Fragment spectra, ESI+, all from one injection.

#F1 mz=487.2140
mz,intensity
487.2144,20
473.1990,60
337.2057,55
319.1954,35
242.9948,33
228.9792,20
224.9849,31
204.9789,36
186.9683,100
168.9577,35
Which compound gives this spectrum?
Unknown. Retention time: 7.0 min.

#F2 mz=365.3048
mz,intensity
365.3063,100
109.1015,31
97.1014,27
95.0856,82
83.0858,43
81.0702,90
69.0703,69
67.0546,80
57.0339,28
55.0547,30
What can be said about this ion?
Tentative composition C23H41O3+. Retention time: 7.0 min.
Peak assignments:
- 365.3063 precursor
- 109.1015 C8H13+
- 97.1014 C7H13+
- 95.0856 C7H11+
- 83.0858 C6H11+
- 81.0702 C6H9+
- 69.0703 C5H9+
- 67.0546 C5H7+
- 57.0339 C3H5O+
- 55.0547 C4H7+

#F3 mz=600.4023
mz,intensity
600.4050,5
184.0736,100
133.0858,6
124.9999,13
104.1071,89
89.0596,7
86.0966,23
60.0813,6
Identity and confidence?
Level 3: LPC 24:4 | C32H58NO7P | [M+H]+. Retention time: 7.0 min.
Peak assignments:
- 600.4050 precursor
- 184.0736 C5H15NO4P+
- 124.9999 C2H6O4P+
- 104.1071 C5H14NO+
- 86.0966 C5H12N+
- 60.0813 C3H10N+

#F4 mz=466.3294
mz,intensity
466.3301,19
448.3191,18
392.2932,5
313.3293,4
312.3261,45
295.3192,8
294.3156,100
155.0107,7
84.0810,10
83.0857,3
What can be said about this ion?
Ion C23H49NO6P+, likely [M+H]+ of C23H48NO6P; structure open. Retention time: 7.0 min.
Peak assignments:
- 466.3301 precursor
- 448.3191 C23H47NO5P+ loss of H2O
- 392.2932 C20H43NO4P+ loss of C3H6O2
- 312.3261 C20H42NO+ loss of C3H7O5P
- 294.3156 C20H40N+ loss of C3H9O6P
- 155.0107 C3H8O5P+
- 84.0810 C5H10N+

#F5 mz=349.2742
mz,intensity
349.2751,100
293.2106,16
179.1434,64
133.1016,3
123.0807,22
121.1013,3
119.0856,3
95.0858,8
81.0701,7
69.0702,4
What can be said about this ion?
The ion is C22H37O3+. Retention time: 7.0 min.
Peak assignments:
- 349.2751 precursor
- 293.2106 C18H29O3+ loss of C4H8
- 179.1434 C12H19O+ loss of C10H18O2
- 133.1016 C10H13+
- 123.0807 C8H11O+
- 121.1013 C9H13+
- 119.0856 C9H11+
- 95.0858 C7H11+
- 81.0701 C6H9+
- 69.0702 C5H9+

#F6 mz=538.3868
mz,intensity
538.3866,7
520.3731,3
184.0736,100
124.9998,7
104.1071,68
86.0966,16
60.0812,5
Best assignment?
Level 3: LPC 19:0 | C27H56NO7P | [M+H]+. Retention time: 7.1 min.
Peak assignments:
- 538.3866 precursor
- 184.0736 C5H15NO4P+
- 124.9998 C2H6O4P+
- 104.1071 C5H14NO+
- 86.0966 C5H12N+
- 60.0812 C3H10N+

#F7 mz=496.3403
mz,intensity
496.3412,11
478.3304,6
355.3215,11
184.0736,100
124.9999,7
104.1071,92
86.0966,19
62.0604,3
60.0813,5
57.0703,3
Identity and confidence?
The ion is C24H51NO7P+. Likely class: Glycerophospholipids. Retention time: 7.1 min.
Peak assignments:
- 496.3412 precursor
- 478.3304 C24H49NO6P+ loss of H2O
- 355.3215 C22H43O3+ loss of C2H8NO4P
- 184.0736 C5H15NO4P+
- 124.9999 C2H6O4P+
- 104.1071 C5H14NO+
- 86.0966 C5H12N+
- 60.0813 C3H10N+

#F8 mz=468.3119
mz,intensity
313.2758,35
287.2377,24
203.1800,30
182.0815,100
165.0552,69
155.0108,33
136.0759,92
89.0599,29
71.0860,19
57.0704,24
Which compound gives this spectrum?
Level 3: C29H41NO4 | [M+H]+ | FA 20:4 amide of tyrosine or isomer. Retention time: 7.1 min.
Peak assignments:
- 287.2377 C20H31O+ loss of C9H11NO3
- 203.1800 C15H23+
- 182.0815 C9H12NO3+
- 165.0552 C9H9O3+
- 136.0759 C8H10NO+
- 71.0860 C5H11+
- 57.0704 C4H9+

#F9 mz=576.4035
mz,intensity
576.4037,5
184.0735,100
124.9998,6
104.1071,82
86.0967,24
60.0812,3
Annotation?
[M+H]+ of LPC 22:2, C30H58NO7P (rule-based lipid annotation). Retention time: 7.2 min.
Peak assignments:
- 576.4037 precursor
- 184.0735 C5H15NO4P+
- 124.9998 C2H6O4P+
- 104.1071 C5H14NO+
- 86.0967 C5H12N+

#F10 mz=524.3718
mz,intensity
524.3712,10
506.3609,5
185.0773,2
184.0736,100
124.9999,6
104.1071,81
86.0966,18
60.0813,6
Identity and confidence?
Fragments are those of a lysophosphatidylcholine. Mass fits LPC 18:0, C26H54NO7P, as [M+H]+. Retention time: 7.2 min.
Peak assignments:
- 524.3712 precursor
- 506.3609 C26H53NO6P+ loss of H2O
- 184.0736 C5H15NO4P+
- 124.9999 C2H6O4P+
- 104.1071 C5H14NO+
- 86.0966 C5H12N+
- 60.0813 C3H10N+

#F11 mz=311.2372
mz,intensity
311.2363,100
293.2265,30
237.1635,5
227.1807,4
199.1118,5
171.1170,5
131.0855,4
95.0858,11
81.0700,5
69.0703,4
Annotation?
The ion is C22H31O+. Retention time: 7.2 min.
Peak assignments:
- 311.2363 precursor
- 293.2265 C22H29+ loss of H2O
- 237.1635 C18H21+ loss of C4H10O
- 227.1807 C17H23+ loss of C5H8O
- 199.1118 C14H15O+ loss of C8H16
- 171.1170 C13H15+ loss of C9H16O
- 131.0855 C10H11+ loss of C12H20O
- 95.0858 C7H11+
- 81.0700 C6H9+
- 69.0703 C5H9+

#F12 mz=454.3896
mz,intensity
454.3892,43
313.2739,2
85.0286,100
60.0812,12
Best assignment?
The ion is C27H52NO4+. Retention time: 7.3 min.
Peak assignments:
- 454.3892 precursor
- 85.0286 C4H5O2+
- 60.0812 C3H10N+

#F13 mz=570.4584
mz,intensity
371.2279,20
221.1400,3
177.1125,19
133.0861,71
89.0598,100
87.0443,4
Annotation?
Ion C29H64NO9+, likely [M+NH4]+ of C29H60O9; structure open. Retention time: 7.3 min.
Peak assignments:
- 371.2279 C16H35O9+ loss of C13H29N
- 177.1125 C8H17O4+
- 133.0861 C6H13O3+
- 89.0598 C4H9O2+
Structure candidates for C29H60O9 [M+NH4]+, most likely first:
- CCCCCCCCCCCC(C)OCCOCCOCCOCCOCCOCCOCCOCCO, p=26%
- CCCCCCCCCCCCCOCCOCCOCCOCCOCCOCCOCCOCCO, p=14%
- CCCCCCCCCCC(CC)OCCOCCOCCOCCOCCOCCOCCOCCO (in silico), p=4%
- CCCCCCC(CCCCCC)OCCOCCOCCOCCOCCOCCOCCOCCO (in silico), p=3%
- other, p=53%

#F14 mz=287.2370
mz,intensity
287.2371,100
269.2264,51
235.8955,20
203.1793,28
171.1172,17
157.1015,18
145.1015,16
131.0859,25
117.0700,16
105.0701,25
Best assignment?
The ion is C20H31O+. Retention time: 7.3 min.
Peak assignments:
- 287.2371 precursor
- 269.2264 C20H29+ loss of H2O
- 203.1793 C15H23+ loss of C5H8O
- 171.1172 C13H15+ loss of C7H16O
- 157.1015 C12H13+ loss of C8H18O
- 145.1015 C11H13+ loss of C9H18O
- 131.0859 C10H11+ loss of C10H20O
- 117.0700 C9H9+ loss of C11H22O
- 105.0701 C8H9+ loss of C12H22O

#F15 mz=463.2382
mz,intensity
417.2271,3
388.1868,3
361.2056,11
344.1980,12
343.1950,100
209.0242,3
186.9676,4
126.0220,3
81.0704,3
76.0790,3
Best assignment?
No confident match or formula. Retention time: 7.3 min.

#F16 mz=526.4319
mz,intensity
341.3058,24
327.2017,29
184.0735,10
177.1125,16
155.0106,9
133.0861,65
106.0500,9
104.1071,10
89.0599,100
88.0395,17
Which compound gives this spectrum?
Ion C27H60NO8+, likely [M+NH4]+ of C27H56O8; structure open. Retention time: 7.4 min.
Peak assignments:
- 327.2017 C14H31O8+ loss of C13H29N
- 184.0735 C9H12O4+•
Structure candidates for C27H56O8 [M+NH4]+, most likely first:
- CCCCCCCCCCCCCOCCOCCOCCOCCOCCOCCOCCO, p=19%
- CCCCCCCCCCCC(C)OCCOCCOCCOCCOCCOCCOCCO (in silico), p=10%
- other, p=71%

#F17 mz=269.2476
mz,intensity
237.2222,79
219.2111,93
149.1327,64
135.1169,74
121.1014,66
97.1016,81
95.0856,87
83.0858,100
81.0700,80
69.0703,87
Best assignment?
The ion is C17H33O2+. Retention time: 7.4 min.
Peak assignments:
- 237.2222 C16H29O+ loss of CH4O
- 219.2111 C16H27+ loss of CH6O2
- 135.1169 C10H15+ loss of C7H18O2
- 121.1014 C9H13+ loss of C8H20O2
- 97.1016 C7H13+ loss of C10H20O2
- 95.0856 C7H11+ loss of C10H22O2
- 83.0858 C6H11+ loss of C11H22O2
- 81.0700 C6H9+ loss of C11H24O2
- 69.0703 C5H9+
Structure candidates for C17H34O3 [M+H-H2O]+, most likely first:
- methyl 7-hydroxyhexadecanoate, CCCCCCCCCC(O)CCCCCC(=O)OC, p=7%
- methyl 10-hydroxyhexadecanoate, CCCCCCC(O)CCCCCCCCC(=O)OC, p=7%
- methyl 8-hydroxyhexadecanoate, CCCCCCCCC(O)CCCCCCC(=O)OC, p=6%
- methyl 6-hydroxyhexadecanoate, CCCCCCCCCCC(O)CCCCC(=O)OC, p=5%
- methyl 9-hydroxyhexadecanoate, CCCCCCCC(O)CCCCCCCC(=O)OC, p=3%
- other, p=72%

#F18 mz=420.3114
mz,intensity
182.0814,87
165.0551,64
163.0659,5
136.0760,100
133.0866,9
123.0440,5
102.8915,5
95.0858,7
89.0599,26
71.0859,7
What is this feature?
Level 3: C25H41NO4 | [M+H]+ | Tyr-C16:0 or isomer | CCCCCCCCCCCCCCCC(=O)NC(Cc1ccc(O)cc1)C(=O)O Chain isomers are possible. Retention time: 7.4 min.
Peak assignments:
- 182.0814 C9H12NO3+
- 165.0551 C9H9O3+
- 136.0760 C8H10NO+
- 123.0440 C7H7O2+
- 95.0858 C7H11+
- 71.0859 C5H11+

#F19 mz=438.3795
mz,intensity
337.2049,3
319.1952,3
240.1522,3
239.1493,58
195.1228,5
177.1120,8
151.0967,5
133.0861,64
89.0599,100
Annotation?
Ion C23H52NO6+, likely [M+NH4]+ of C23H48O6; structure open. Likely class: Organooxygen compounds. Retention time: 7.4 min.
Peak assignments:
- 239.1493 C10H23O6+ loss of C13H29N
- 195.1228 C8H19O5+
- 151.0967 C6H15O4+
Structure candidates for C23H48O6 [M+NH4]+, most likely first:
- 2-[2-[2-[2-(2-tridecoxyethoxy)ethoxy]ethoxy]ethoxy]ethanol, CCCCCCCCCCCCCOCCOCCOCCOCCOCCO, p=14%
- CCCCCCCCCCCC(C)OCCOCCOCCOCCOCCO (in silico), p=9%
- CCCCCCCC(CCCCC)OCCOCCOCCOCCOCCO, p=3%
- other, p=74%

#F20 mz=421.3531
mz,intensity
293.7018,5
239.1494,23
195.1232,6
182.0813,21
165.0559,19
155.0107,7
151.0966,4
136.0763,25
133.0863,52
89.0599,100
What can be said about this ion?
Ion C23H49O6+, likely [M+H]+ of C23H48O6; structure open. Retention time: 7.4 min.
Peak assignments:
- 239.1494 C10H23O6+ loss of C13H26
- 195.1232 C8H19O5+
- 151.0966 C6H15O4+
Structure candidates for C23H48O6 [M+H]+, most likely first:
- 2-[2-[2-[2-(2-tridecoxyethoxy)ethoxy]ethoxy]ethoxy]ethanol, CCCCCCCCCCCCCOCCOCCOCCOCCOCCO, p=16%
- CCCCCCCCCCCC(C)OCCOCCOCCOCCOCCO (in silico), p=8%
- other, p=76%

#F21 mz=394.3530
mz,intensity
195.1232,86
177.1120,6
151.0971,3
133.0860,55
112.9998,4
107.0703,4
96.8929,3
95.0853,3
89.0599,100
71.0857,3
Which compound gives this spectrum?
Ion C21H48NO5+, likely [M+NH4]+ of C21H44O5; structure open. Retention time: 7.4 min.
Peak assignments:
- 195.1232 C8H19O5+ loss of C13H29N
- 107.0703 C4H11O3+
Structure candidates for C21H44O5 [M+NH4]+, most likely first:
- 2-[2-[2-(2-tridecoxyethoxy)ethoxy]ethoxy]ethanol, CCCCCCCCCCCCCOCCOCCOCCOCCO, p=13%
- 2-[2-[2-(2-tridecan-7-yloxyethoxy)ethoxy]ethoxy]ethanol, CCCCCCC(CCCCCC)OCCOCCOCCOCCO, p=6%
- CCCCCCCCCCCC(C)OCCOCCOCCOCCO (in silico), p=4%
- other, p=77%

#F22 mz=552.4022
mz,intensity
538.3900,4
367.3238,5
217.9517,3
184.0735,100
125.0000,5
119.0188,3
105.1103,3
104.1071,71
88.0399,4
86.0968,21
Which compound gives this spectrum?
LPC 20:0, C28H58NO7P, [M+H]+; lysophosphatidylcholine by its class-specific fragments. Retention time: 7.4 min.
Peak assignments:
- 184.0735 C5H15NO4P+
- 125.0000 C2H6O4P+
- 104.1071 C5H14NO+
- 86.0968 C5H12N+

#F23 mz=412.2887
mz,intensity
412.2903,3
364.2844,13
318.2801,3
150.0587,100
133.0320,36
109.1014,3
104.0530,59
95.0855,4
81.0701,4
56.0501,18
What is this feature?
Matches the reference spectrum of FA 18:2 amide of methionine: C23H41NO3S, ion [M+H]+. Retention time: 7.6 min.
Peak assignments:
- 412.2903 precursor
- 364.2844 C22H38NO3+ loss of CH4S
- 318.2801 C21H36NO+ loss of C2H6O2S
- 150.0587 C5H12NO2S+
- 133.0320 C5H9O2S+
- 109.1014 C8H13+
- 104.0530 C4H10NS+
- 95.0855 C7H11+
- 81.0701 C6H9+
- 56.0501 C3H6N+

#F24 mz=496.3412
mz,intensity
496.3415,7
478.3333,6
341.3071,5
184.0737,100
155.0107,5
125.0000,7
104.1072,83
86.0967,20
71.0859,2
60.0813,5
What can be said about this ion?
lysophosphatidylcholine; LPC 16:0; C24H50NO7P; [M+H]+. Branching and the place of the chain on the backbone are not determined. Retention time: 7.6 min.
Peak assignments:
- 496.3415 precursor
- 341.3071 C21H41O3+ loss of C3H10NO4P
- 184.0737 C5H15NO4P+
- 155.0107 C3H8O5P+
- 125.0000 C2H6O4P+
- 104.1072 C5H14NO+
- 86.0967 C5H12N+
- 60.0813 C3H10N+

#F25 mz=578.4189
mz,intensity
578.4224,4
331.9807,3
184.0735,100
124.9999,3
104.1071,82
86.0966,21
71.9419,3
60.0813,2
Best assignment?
[M+H]+ of LPC 22:1, C30H60NO7P (rule-based lipid annotation). Retention time: 7.6 min.
Peak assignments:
- 578.4224 precursor
- 184.0735 C5H15NO4P+
- 104.1071 C5H14NO+
- 86.0966 C5H12N+

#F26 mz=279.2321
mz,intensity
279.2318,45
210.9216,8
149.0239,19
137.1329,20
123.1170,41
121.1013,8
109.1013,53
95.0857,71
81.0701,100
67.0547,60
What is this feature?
The ion is C18H31O2+. Retention time: 7.6 min.
Peak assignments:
- 279.2318 precursor
- 137.1329 C10H17+ loss of C8H14O2
- 123.1170 C9H15+ loss of C9H16O2
- 121.1013 C9H13+ loss of C9H18O2
- 109.1013 C8H13+ loss of C10H18O2
- 95.0857 C7H11+ loss of C11H20O2
- 81.0701 C6H9+ loss of C12H22O2
- 67.0547 C5H7+

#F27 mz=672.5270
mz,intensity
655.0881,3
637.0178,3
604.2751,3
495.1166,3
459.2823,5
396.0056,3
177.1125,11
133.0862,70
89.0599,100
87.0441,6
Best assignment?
Ion C34H74NO11+, likely [M+NH4]+ of C34H70O11; structure open. Retention time: 7.6 min.
Peak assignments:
- 459.2823 C20H43O11+
- 177.1125 C8H17O4+
- 133.0862 C6H13O3+
- 89.0599 C4H9O2+
- 87.0441 C4H7O2+
Structure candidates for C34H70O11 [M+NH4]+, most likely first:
- CCCCCCCCCCCCCCOCCOCCOCCOCCOCCOCCOCCOCCOCCOCCO, p=28%
- CCCCCCCCCCCCC(C)OCCOCCOCCOCCOCCOCCOCCOCCOCCOCCO (in silico), p=5%
- other, p=67%

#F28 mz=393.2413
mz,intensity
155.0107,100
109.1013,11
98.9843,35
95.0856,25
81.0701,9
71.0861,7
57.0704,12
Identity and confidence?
The ion is C19H38O6P+. Likely class: Glycerophospholipids. Retention time: 7.7 min.
Peak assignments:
- 155.0107 C3H8O5P+
- 109.1013 C8H13+
- 98.9843 H4O4P+
- 95.0856 C7H11+
- 81.0701 C6H9+
- 71.0861 C5H11+
- 57.0704 C4H9+
Structure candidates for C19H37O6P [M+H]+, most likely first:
- CPA(16:0/0:0), CCCCCCCCCCCCCCCC(=O)OCC1COP(=O)(O)O1, p=30%
- other, p=70%

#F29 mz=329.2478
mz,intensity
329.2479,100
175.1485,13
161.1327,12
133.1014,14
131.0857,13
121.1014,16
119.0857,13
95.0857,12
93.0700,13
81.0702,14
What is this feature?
The ion is C22H33O2+. Retention time: 7.7 min.
Peak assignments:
- 329.2479 precursor
- 175.1485 C13H19+ loss of C9H14O2
- 161.1327 C12H17+ loss of C10H16O2
- 133.1014 C10H13+ loss of C12H20O2
- 131.0857 C10H11+ loss of C12H22O2
- 121.1014 C9H13+
- 119.0857 C9H11+
- 95.0857 C7H11+
- 93.0700 C7H9+
- 81.0702 C6H9+

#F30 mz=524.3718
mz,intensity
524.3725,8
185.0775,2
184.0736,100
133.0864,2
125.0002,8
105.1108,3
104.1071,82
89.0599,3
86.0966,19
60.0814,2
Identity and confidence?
LPC 18:0, C26H54NO7P, [M+H]+; lysophosphatidylcholine by its class-specific fragments. Retention time: 7.7 min.
Peak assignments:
- 524.3725 precursor
- 184.0736 C5H15NO4P+
- 125.0002 C2H6O4P+
- 104.1071 C5H14NO+
- 86.0966 C5H12N+

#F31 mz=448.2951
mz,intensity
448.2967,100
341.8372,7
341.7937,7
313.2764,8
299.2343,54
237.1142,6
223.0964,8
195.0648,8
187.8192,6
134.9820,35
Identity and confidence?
No annotation. Retention time: 7.7 min.

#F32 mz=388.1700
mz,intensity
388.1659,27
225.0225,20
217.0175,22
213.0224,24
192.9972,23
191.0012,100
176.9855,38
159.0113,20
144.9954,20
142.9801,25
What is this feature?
Unassigned. Retention time: 7.8 min.

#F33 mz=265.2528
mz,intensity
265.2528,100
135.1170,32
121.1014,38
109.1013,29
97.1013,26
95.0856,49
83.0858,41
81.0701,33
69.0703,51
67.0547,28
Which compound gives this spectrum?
The ion is C18H33O+. Likely class: Fatty Acyls. Retention time: 7.8 min.
Peak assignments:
- 265.2528 precursor
- 135.1170 C10H15+ loss of C8H18O
- 121.1014 C9H13+ loss of C9H20O
- 109.1013 C8H13+ loss of C10H20O
- 97.1013 C7H13+ loss of C11H20O
- 95.0856 C7H11+ loss of C11H22O
- 83.0858 C6H11+ loss of C12H22O
- 81.0701 C6H9+ loss of C12H24O
- 69.0703 C5H9+ loss of C13H24O
- 67.0547 C5H7+ loss of C13H26O

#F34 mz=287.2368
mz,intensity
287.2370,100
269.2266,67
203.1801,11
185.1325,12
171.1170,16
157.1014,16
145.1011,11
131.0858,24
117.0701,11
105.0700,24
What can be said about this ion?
The ion is C20H31O+. Retention time: 7.8 min.
Peak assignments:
- 287.2370 precursor
- 269.2266 C20H29+ loss of H2O
- 203.1801 C15H23+ loss of C5H8O
- 185.1325 C14H17+ loss of C6H14O
- 171.1170 C13H15+ loss of C7H16O
- 157.1014 C12H13+ loss of C8H18O
- 145.1011 C11H13+ loss of C9H18O
- 131.0858 C10H11+ loss of C10H20O
- 117.0701 C9H9+ loss of C11H22O
- 105.0700 C8H9+ loss of C12H22O

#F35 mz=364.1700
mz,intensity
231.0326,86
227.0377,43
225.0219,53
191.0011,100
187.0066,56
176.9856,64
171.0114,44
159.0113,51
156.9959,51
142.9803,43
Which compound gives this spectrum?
Unknown. Retention time: 7.8 min.

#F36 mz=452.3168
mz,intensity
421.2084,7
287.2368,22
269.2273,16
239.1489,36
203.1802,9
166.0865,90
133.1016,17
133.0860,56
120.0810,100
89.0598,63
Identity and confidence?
Tentative: FA 20:4 amide of phenylalanine (C29H41NO3, [M+H]+). Double-bond position and branching are not determined. Retention time: 7.9 min.
Peak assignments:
- 287.2368 C20H31O+ loss of C9H11NO2
- 269.2273 C20H29+ loss of C9H13NO3
- 203.1802 C15H23+
- 166.0865 C9H12NO2+
- 120.0810 C8H10N+

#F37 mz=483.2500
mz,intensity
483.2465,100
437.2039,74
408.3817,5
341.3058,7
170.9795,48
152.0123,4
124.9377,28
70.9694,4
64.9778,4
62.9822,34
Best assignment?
Not annotated. Retention time: 7.9 min.

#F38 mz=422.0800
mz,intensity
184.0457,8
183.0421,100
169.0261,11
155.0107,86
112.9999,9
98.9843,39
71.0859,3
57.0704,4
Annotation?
Not annotated. Retention time: 8.0 min.

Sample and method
Organism or sample type: Mus musculus
Mass spectrometer: Q Exactive
This injection: method: reverse phase C18, positive ESI, Q Exactive; extract: methanol-water (1:1); material: duodenum
Project: ABX 3D Mouse Plates 1-16
